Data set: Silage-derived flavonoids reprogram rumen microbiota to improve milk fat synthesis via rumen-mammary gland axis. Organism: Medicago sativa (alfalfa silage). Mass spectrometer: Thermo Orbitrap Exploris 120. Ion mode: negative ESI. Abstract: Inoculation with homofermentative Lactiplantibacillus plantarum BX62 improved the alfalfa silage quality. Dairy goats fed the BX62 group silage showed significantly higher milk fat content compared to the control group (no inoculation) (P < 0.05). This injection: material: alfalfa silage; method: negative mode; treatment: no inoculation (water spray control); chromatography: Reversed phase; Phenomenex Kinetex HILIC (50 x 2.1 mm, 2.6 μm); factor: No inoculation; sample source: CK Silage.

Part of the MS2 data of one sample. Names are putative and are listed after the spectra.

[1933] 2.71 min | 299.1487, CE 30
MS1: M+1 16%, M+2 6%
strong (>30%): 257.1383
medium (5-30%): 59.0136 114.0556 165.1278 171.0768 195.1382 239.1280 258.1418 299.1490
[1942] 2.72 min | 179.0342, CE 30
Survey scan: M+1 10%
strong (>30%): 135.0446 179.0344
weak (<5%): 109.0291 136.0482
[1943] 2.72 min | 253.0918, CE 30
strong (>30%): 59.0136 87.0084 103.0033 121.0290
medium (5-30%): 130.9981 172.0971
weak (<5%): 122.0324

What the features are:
1933 (299.1487): Ion formula C15H23O6-; adduct and structure open.
Annotated peaks: 59.0136 = C2H3O2- | 165.1278 = C11H17O- | 195.1382 = C12H19O2- | 239.1280 = C13H19O4- | 257.1383 = C13H21O5- | 299.1490 = C15H23O6- (precursor)
1942 (179.0342): Ion formula C9H7O4-; adduct and structure open. Possibly formed in the source.
Annotated peaks: 109.0291 = C6H5O2- | 135.0446 = C8H7O2- | 179.0344 = C9H7O4- (precursor)
1943 (253.0918): Ion formula C9H17O8-; adduct and structure open.
Annotated peaks: 59.0136 = C2H3O2- | 87.0084 = C3H3O3- | 103.0033 = C3H3O4- | 121.0290 = C7H5O2- | 130.9981 = C4H3O5-
